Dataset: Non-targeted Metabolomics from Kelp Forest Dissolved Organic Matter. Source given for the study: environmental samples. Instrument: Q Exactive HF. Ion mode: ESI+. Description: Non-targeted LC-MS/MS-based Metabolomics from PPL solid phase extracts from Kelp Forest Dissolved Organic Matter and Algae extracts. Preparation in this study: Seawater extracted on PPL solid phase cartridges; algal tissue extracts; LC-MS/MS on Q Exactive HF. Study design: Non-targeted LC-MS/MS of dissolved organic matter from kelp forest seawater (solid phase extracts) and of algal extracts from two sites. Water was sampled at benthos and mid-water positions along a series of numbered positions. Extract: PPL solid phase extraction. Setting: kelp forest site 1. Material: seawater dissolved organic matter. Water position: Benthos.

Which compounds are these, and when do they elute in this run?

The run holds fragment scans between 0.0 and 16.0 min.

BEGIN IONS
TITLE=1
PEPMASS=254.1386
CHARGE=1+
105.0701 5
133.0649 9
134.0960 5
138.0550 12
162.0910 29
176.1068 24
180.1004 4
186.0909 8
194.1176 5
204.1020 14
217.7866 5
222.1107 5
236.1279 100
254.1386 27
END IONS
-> Likely formula C13H19NO4 ([M+H]+, ion C13H20NO4+). Confidence 0.97. Retention 4.5 min.
Peak assignments: 105.0701 C8H9+; 133.0649 C9H9O+; 134.0960 C9H12N+; 138.0550 C7H8NO2+; 162.0910 C10H12NO+ (C3H8O3 lost); 176.1068 C11H14NO+ (C2H6O3 lost); 186.0909 C12H12NO+ (CH8O3 lost); 194.1176 C11H16NO2+ (C2H4O2 lost); 204.1020 C12H14NO2+ (CH6O2 lost); 236.1279 C13H18NO3+ (H2O lost); 254.1386 C13H20NO4+ (precursor)

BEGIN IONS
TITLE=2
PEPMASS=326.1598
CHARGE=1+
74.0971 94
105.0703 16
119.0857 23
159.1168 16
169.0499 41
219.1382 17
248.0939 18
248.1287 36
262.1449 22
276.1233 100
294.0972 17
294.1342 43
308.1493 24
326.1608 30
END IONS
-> Likely formula C16H23NO6 ([M+H]+, ion C16H24NO6+). Confidence 0.75. Retention 4.4 min.
Peak assignments: 74.0971 C4H12N+; 105.0703 C8H9+; 119.0857 C9H11+; 159.1168 C12H15+; 169.0499 C8H9O4+; 219.1382 C14H19O2+; 248.1287 C14H18NO3+ (C2H6O3 lost); 262.1449 C15H20NO3+ (CH2O2 + H2O lost); 276.1233 C15H18NO4+ (CH6O2 lost); 294.1342 C15H20NO5+ (CH4O lost); 308.1493 C16H22NO5+ (H2O lost); 326.1608 C16H24NO6+ (precursor)

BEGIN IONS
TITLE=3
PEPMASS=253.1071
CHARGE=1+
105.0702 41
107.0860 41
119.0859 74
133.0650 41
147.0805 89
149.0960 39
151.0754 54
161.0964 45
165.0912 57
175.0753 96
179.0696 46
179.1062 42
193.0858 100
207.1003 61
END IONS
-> Ion formula C13H17O5+; adduct and structure open. Confidence 1.00. Retention 4.4 min.
Peak assignments: 105.0702 C8H9+; 107.0860 C8H11+; 119.0859 C9H11+; 133.0650 C9H9O+; 147.0805 C10H11O+; 149.0960 C10H13O+; 151.0754 C9H11O2+; 161.0964 C11H13O+ (C2H4O4 lost); 165.0912 C10H13O2+ (C3H4O3 lost); 175.0753 C11H11O2+ (C2H6O3 lost); 179.1062 C11H15O2+ (C2H2O3 lost); 193.0858 C11H13O3+ (C2H4O2 lost)

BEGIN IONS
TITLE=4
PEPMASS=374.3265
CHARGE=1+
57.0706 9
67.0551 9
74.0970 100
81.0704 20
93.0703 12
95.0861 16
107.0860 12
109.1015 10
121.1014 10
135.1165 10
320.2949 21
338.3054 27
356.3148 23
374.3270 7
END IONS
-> Likely formula C21H43NO4 ([M+H]+, ion C21H44NO4+). Confidence 0.96. Retention 4.7 min.
Peak assignments: 57.0706 C4H9+; 67.0551 C5H7+; 74.0970 C4H12N+; 81.0704 C6H9+; 93.0703 C7H9+; 95.0861 C7H11+; 107.0860 C8H11+; 109.1015 C8H13+; 121.1014 C9H13+; 135.1165 C10H15+; 320.2949 C21H38NO+ (3 H2O lost); 338.3054 C21H40NO2+ (2 H2O lost); 374.3270 C21H44NO4+ (precursor)

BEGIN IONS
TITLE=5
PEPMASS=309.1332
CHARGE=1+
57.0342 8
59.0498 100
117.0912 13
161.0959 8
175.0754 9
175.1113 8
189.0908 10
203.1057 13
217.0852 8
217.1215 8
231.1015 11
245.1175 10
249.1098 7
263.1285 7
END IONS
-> Likely formula C16H20O6 ([M+H]+, ion C16H21O6+). Confidence 0.91. Retention 4.6 min.
Peak assignments: 57.0342 C3H5O+; 59.0498 C3H7O+; 117.0912 C6H13O2+; 161.0959 C11H13O+; 175.0754 C11H11O2+; 175.1113 C12H15O+; 189.0908 C12H13O2+; 231.1015 C14H15O3+ (C2H6O3 lost); 245.1175 C15H17O3+ (CH2O2 + H2O lost); 263.1285 C15H19O4+ (CH2O2 lost)

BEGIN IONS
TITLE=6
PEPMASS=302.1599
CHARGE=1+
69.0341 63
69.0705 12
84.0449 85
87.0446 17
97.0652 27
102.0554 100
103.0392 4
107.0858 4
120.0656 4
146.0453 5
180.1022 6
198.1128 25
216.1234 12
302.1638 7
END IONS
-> Ion formula C14H24NO6+; adduct and structure open. Confidence 1.00. Retention 4.9 min.
Peak assignments: 69.0341 C4H5O+; 69.0705 C5H9+; 84.0449 C4H6NO+; 87.0446 C4H7O2+; 97.0652 C6H9O+; 102.0554 C4H8NO2+; 107.0858 C8H11+; 120.0656 C4H10NO3+; 146.0453 C5H8NO4+; 180.1022 C10H14NO2+; 198.1128 C10H16NO3+; 216.1234 C10H18NO4+ (C4H6O2 lost); 302.1638 C14H24NO6+ (precursor)

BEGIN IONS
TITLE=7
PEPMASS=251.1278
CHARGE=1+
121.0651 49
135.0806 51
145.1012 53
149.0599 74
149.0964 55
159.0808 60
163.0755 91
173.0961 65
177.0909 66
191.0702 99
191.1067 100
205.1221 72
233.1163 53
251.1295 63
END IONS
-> Likely formula C14H18O4 ([M+H]+, ion C14H19O4+). Confidence 0.87. Retention 4.7 min.
Peak assignments: 121.0651 C8H9O+; 135.0806 C9H11O+; 145.1012 C11H13+; 149.0599 C9H9O2+; 149.0964 C10H13O+; 159.0808 C11H11O+ (C3H8O3 lost); 163.0755 C10H11O2+ (C4H8O2 lost); 173.0961 C12H13O+ (C2H6O3 lost); 177.0909 C11H13O2+ (C3H6O2 lost); 191.0702 C11H11O3+ (C3H8O lost); 191.1067 C12H15O2+ (C2H4O2 lost); 205.1221 C13H17O2+ (CH2O2 lost); 251.1295 C14H19O4+ (precursor)

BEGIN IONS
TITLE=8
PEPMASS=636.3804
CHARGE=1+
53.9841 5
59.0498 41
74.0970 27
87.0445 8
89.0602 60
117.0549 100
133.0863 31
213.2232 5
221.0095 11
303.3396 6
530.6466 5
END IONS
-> Ion formula C27H58NO15+; adduct and structure open. Likely class: Carboxylic acids and derivatives. Confidence 1.00. Retention 4.6 min.
Peak assignments: 59.0498 C3H7O+; 87.0445 C4H7O2+; 89.0602 C4H9O2+; 117.0549 C5H9O3+; 133.0863 C6H13O3+

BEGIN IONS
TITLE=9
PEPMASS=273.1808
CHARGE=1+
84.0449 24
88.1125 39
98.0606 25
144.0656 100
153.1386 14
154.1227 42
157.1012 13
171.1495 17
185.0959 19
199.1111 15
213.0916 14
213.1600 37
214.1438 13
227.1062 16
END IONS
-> Likely formula C13H24N2O4 ([M+H]+, ion C13H25N2O4+). Likely class: Carboxylic acids and derivatives. Confidence 0.92. Retention 4.5 min.
Peak assignments: 84.0449 C4H6NO+; 88.1125 C5H14N+; 98.0606 C5H8NO+; 144.0656 C6H10NO3+; 153.1386 C9H17N2+; 154.1227 C9H16NO+; 157.1012 C12H13+; 171.1495 C9H19N2O+; 213.1600 C11H21N2O2+ (C2H4O2 lost); 214.1438 C11H20NO3+ (C2H5NO lost)

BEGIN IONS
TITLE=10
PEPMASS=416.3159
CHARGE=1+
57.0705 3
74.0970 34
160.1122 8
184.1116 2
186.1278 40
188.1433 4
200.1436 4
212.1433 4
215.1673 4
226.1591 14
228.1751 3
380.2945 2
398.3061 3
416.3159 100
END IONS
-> Ion formula C26H42NO3+; adduct and structure open. Confidence 0.97. Retention 5.0 min.
Peak assignments: 57.0705 C4H9+; 74.0970 C4H12N+; 160.1122 C11H14N+; 184.1116 C13H14N+; 186.1278 C13H16N+; 188.1433 C13H18N+; 200.1436 C14H18N+; 212.1433 C15H18N+; 226.1591 C16H20N+; 228.1751 C16H22N+; 380.2945 C26H38NO+ (2 H2O lost); 398.3061 C26H40NO2+ (H2O lost); 416.3159 C26H42NO3+ (precursor)

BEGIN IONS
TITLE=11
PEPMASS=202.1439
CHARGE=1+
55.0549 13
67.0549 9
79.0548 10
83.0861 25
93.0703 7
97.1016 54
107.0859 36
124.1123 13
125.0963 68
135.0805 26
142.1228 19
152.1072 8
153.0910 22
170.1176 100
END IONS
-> Ion formula C10H20NO3+; adduct and structure open. Likely class: Fatty Acyls. Confidence 1.00. Retention 4.8 min.
Peak assignments: 55.0549 C4H7+; 67.0549 C5H7+; 79.0548 C6H7+; 83.0861 C6H11+; 93.0703 C7H9+; 97.1016 C7H13+; 107.0859 C8H11+ (C2H9NO3 lost); 124.1123 C8H14N+ (C2H6O3 lost); 125.0963 C8H13O+ (C2H7NO2 lost); 135.0805 C9H11O+ (CH9NO2 lost); 142.1228 C8H16NO+ (C2H4O2 lost); 152.1072 C9H14NO+ (CH6O2 lost); 153.0910 C9H13O2+ (CH7NO lost); 170.1176 C9H16NO2+ (CH4O lost)

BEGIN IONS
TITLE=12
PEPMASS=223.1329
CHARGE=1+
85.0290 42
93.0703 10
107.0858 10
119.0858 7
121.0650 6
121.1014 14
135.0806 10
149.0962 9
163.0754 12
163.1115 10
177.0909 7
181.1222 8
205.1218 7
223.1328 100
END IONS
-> Ion formula C13H19O3+; adduct and structure open. Confidence 1.00. Retention 4.5 min.
Peak assignments: 85.0290 C4H5O2+; 93.0703 C7H9+; 107.0858 C8H11+; 119.0858 C9H11+; 121.0650 C8H9O+; 121.1014 C9H13+; 135.0806 C9H11O+ (C4H8O2 lost); 149.0962 C10H13O+ (C3H6O2 lost); 163.0754 C10H11O2+ (C3H8O lost); 163.1115 C11H15O+ (C2H4O2 lost); 177.0909 C11H13O2+ (C2H6O lost); 181.1222 C11H17O2+ (C2H2O lost); 223.1328 C13H19O3+ (precursor)

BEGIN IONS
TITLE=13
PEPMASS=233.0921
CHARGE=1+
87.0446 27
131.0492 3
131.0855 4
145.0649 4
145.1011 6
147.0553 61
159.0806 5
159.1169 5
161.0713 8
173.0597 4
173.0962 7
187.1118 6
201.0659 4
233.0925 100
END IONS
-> Likely formula C12H12N2O3 ([M+H]+, ion C12H13N2O3+). Confidence 0.94. Retention 4.6 min.
Peak assignments: 87.0446 C4H7O2+; 131.0492 C9H7O+; 131.0855 C10H11+; 145.0649 C10H9O+ (C2H4N2O2 lost); 145.1011 C11H13+ (CN2O3 lost); 147.0553 C8H7N2O+ (C4H6O2 lost); 159.0806 C11H11O+ (CH2N2O2 lost); 161.0713 C9H9N2O+ (C3H4O2 lost); 173.0597 C11H9O2+ (CH4N2O lost); 201.0659 C11H9N2O2+ (CH4O lost); 233.0925 C12H13N2O3+ (precursor)
Possible structures for C12H12N2O3 [M+H]+ (probability): 0.23 methyl 3-(4-oxoquinazolin-3-yl)propanoate, COC(=O)CCn1cnc2ccccc2c1=O; 0.77 other

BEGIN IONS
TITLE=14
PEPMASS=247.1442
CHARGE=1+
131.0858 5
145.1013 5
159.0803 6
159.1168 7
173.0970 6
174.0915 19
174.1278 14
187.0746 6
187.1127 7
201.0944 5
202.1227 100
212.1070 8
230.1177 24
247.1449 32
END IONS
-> Ion formula C14H19N2O2+; adduct and structure open. Confidence 1.00. Retention 4.3 min.
Peak assignments: 131.0858 C10H11+; 145.1013 C11H13+; 159.0803 C11H11O+ (C3H8N2O lost); 159.1168 C12H15+ (C2H4N2O2 lost); 173.0970 C12H13O+ (C2H6N2O lost); 174.0915 C11H12NO+ (C3H7NO lost); 174.1278 C12H16N+ (C2H3NO2 lost); 187.1127 C13H15O+ (CH4N2O lost); 202.1227 C13H16NO+ (CH3NO lost); 212.1070 C14H14NO+ (H2O + NH3 lost); 230.1177 C14H16NO2+ (NH3 lost); 247.1449 C14H19N2O2+ (precursor)

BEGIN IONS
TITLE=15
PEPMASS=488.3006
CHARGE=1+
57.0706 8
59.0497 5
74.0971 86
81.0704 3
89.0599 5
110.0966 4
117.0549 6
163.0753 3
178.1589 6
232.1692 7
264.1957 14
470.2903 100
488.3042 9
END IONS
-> Ion formula C28H42NO6+; adduct and structure open. Confidence 0.97. Retention 4.7 min.
Peak assignments: 57.0706 C4H9+; 59.0497 C3H7O+; 74.0971 C4H12N+; 117.0549 C5H9O3+; 178.1589 C12H20N+; 232.1692 C15H22NO+; 264.1957 C16H26NO2+; 470.2903 C28H40NO5+ (H2O lost); 488.3042 C28H42NO6+ (precursor)

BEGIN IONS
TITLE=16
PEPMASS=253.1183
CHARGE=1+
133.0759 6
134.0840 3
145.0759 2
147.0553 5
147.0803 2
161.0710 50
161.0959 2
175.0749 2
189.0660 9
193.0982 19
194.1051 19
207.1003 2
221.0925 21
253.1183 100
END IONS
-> Likely formula C12H16N2O4 ([M+H]+, ion C12H17N2O4+). Confidence 0.99. Retention 4.8 min.
Peak assignments: 133.0759 C8H9N2+; 145.0759 C9H9N2+; 147.0553 C8H7N2O+; 161.0710 C9H9N2O+ (C3H8O3 lost); 189.0660 C10H9N2O2+ (C2H8O2 lost); 193.0982 C10H13N2O2+ (C2H4O2 lost); 194.1051 C10H14N2O2+•; 221.0925 C11H13N2O3+ (CH4O lost); 253.1183 C12H17N2O4+ (precursor)
Possible structures for C12H16N2O4 [M+H]+ (probability): 0.11 methyl 3-[5-(3-methoxy-3-oxopropyl)pyrazin-2-yl]propanoate, COC(=O)CCc1cnc(CCC(=O)OC)cn1; 0.89 other

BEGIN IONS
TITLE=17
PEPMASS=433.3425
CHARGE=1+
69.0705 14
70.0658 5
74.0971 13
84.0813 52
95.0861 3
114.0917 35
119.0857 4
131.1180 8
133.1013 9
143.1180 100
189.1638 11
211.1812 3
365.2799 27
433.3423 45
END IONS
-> Ion formula C26H45N2O3+; adduct and structure open. Confidence 0.97. Retention 5.0 min.
Peak assignments: 69.0705 C5H9+; 70.0658 C4H8N+; 74.0971 C4H12N+; 84.0813 C5H10N+; 114.0917 C6H12NO+; 119.0857 C9H11+; 131.1180 C6H15N2O+; 133.1013 C10H13+; 143.1180 C7H15N2O+; 189.1638 C14H21+; 365.2799 C21H37N2O3+ (C5H8 lost); 433.3423 C26H45N2O3+ (precursor)

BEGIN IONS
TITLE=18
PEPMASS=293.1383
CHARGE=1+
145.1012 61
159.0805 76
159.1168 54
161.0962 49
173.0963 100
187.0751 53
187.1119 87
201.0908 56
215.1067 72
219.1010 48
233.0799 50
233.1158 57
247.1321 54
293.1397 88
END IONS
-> Ion formula C16H21O5+; adduct and structure open. Confidence 1.00. Retention 5.1 min.
Peak assignments: 145.1012 C11H13+; 159.0805 C11H11O+; 159.1168 C12H15+; 161.0962 C11H13O+; 173.0963 C12H13O+; 187.0751 C12H11O2+; 187.1119 C13H15O+; 201.0908 C13H13O2+ (C3H8O3 lost); 215.1067 C14H15O2+ (C2H6O3 lost); 293.1397 C16H21O5+ (precursor)

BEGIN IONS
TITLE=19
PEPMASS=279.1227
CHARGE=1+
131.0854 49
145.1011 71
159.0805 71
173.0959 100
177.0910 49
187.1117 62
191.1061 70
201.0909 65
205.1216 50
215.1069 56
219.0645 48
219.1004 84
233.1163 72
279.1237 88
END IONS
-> Ion formula C15H19O5+; adduct and structure open. Confidence 1.00. Retention 4.6 min.
Peak assignments: 131.0854 C10H11+; 145.1011 C11H13+; 159.0805 C11H11O+; 173.0959 C12H13O+; 177.0910 C11H13O2+; 187.1117 C13H15O+ (C2H4O4 lost); 191.1061 C12H15O2+ (C3H4O3 lost); 201.0909 C13H13O2+ (C2H6O3 lost); 215.1069 C14H15O2+ (CH2O2 + H2O lost); 279.1237 C15H19O5+ (precursor)

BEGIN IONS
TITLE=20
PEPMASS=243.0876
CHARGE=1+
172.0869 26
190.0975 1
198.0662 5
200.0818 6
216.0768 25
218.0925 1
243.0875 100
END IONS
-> Neutral formula C12H10N4O2 ([M+H]+); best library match lumichrome, SMILES Cc1cc2nc3[nH]c(=O)[nH]c(=O)c3nc2cc1C. Compound class: Organoheterocyclic compounds / Pteridines and derivatives. Retention 4.6 min.
Peak assignments: 172.0869 C10H10N3+ (C2HNO2 lost); 198.0662 C11H8N3O+ (CH3NO lost); 200.0818 C11H10N3O+ (HNCO lost); 216.0768 C11H10N3O2+ (HCN lost); 243.0875 C12H11N4O2+ (precursor)

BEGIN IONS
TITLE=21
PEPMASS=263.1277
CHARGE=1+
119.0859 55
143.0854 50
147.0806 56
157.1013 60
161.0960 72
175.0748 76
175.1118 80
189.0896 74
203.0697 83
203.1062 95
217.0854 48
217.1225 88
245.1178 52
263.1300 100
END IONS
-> Ion formula C15H19O4+; adduct and structure open. Confidence 1.00. Retention 4.6 min.
Peak assignments: 119.0859 C9H11+; 143.0854 C11H11+; 147.0806 C10H11O+; 157.1013 C12H13+; 161.0960 C11H13O+; 175.0748 C11H11O2+ (C4H8O2 lost); 175.1118 C12H15O+ (C3H4O3 lost); 203.1062 C13H15O2+ (C2H4O2 lost); 217.1225 C14H17O2+ (CH2O2 lost); 245.1178 C15H17O3+ (H2O lost); 263.1300 C15H19O4+ (precursor)

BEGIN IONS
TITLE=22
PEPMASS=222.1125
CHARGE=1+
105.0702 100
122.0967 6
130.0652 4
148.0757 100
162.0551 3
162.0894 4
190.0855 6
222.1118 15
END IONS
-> Likely formula C12H15NO3 ([M+H]+, ion C12H16NO3+). Likely class: Fatty Acyls. Confidence 1.00. Retention 5.1 min.
Peak assignments: 105.0702 C8H9+; 122.0967 C8H12N+; 130.0652 C9H8N+ (C3H8O3 lost); 148.0757 C9H10NO+ (C3H6O2 lost); 222.1118 C12H16NO3+ (precursor)
Possible structures for C12H15NO3 [M+H]+ (probability): 0.18 methyl 3-oxo-3-(2-phenylethylamino)propanoate, COC(=O)CC(=O)NCCc1ccccc1; 0.04 O=C(O)CCC(=O)NCCc1ccccc1; 0.78 other

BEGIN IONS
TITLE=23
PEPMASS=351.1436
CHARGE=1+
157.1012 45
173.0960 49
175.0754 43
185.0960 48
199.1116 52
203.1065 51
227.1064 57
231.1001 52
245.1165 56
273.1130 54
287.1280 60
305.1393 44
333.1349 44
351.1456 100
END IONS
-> Likely formula C18H22O7 ([M+H]+, ion C18H23O7+). Confidence 0.95. Retention 4.5 min.
Peak assignments: 157.1012 C12H13+; 173.0960 C12H13O+; 175.0754 C11H11O2+; 185.0960 C13H13O+; 199.1116 C14H15O+; 203.1065 C13H15O2+; 227.1064 C15H15O2+; 273.1130 C16H17O4+ (C2H6O3 lost); 287.1280 C17H19O4+ (CH2O2 + H2O lost); 305.1393 C17H21O5+ (CH2O2 lost); 333.1349 C18H21O6+ (H2O lost); 351.1456 C18H23O7+ (precursor)

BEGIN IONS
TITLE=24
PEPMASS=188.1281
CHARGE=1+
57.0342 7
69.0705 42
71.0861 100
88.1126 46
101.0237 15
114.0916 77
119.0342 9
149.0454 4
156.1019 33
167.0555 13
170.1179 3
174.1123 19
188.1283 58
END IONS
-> Likely formula C9H17NO3 ([M+H]+, ion C9H18NO3+). Confidence 0.96. Retention 4.6 min.
Peak assignments: 57.0342 C3H5O+; 69.0705 C5H9+; 71.0861 C5H11+; 88.1126 C5H14N+; 101.0237 C4H5O3+ (C5H13N lost); 114.0916 C6H12NO+ (C3H6O2 lost); 156.1019 C8H14NO2+ (CH4O lost); 174.1123 C8H16NO3+ (CH2 lost); 188.1283 C9H18NO3+ (precursor)

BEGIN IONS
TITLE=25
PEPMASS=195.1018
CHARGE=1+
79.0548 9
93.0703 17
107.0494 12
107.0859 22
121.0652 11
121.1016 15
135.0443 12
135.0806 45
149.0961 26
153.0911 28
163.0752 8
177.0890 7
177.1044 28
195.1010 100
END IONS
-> Ion formula C11H15O3+; adduct and structure open. Confidence 1.00. Retention 4.2 min.
Peak assignments: 79.0548 C6H7+; 93.0703 C7H9+; 107.0494 C7H7O+ (C4H8O2 lost); 107.0859 C8H11+ (C3H4O3 lost); 121.0652 C8H9O+ (C3H6O2 lost); 121.1016 C9H13+ (C2H2O3 lost); 135.0443 C8H7O2+ (C3H8O lost); 135.0806 C9H11O+ (C2H4O2 lost); 149.0961 C10H13O+ (CH2O2 lost); 153.0911 C9H13O2+ (C2H2O lost); 163.0752 C10H11O2+ (CH4O lost); 195.1010 C11H15O3+ (precursor)

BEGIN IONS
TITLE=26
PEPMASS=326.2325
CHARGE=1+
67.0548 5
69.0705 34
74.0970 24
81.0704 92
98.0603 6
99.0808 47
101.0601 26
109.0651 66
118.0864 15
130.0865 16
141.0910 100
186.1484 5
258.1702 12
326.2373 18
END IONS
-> Ion formula C18H32NO4+; adduct and structure open. Confidence 0.99. Retention 4.5 min.
Peak assignments: 67.0548 C5H7+; 69.0705 C5H9+; 74.0970 C4H12N+; 81.0704 C6H9+; 98.0603 C5H8NO+; 99.0808 C6H11O+; 101.0601 C5H9O2+; 109.0651 C7H9O+; 118.0864 C5H12NO2+; 130.0865 C6H12NO2+; 141.0910 C8H13O2+; 186.1484 C10H20NO2+; 258.1702 C13H24NO4+ (C5H8 lost)

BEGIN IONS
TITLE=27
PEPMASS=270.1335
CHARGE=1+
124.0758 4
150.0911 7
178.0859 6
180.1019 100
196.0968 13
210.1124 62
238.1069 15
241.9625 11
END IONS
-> Likely formula C13H19NO5 ([M+H]+, ion C13H20NO5+). Confidence 0.84. Retention 4.5 min.
Peak assignments: 124.0758 C7H10NO+; 150.0911 C9H12NO+; 178.0859 C10H12NO2+ (C3H8O3 lost); 180.1019 C10H14NO2+ (C3H6O3 lost); 196.0968 C10H14NO3+ (C3H6O2 lost); 210.1124 C11H16NO3+ (C2H4O2 lost)
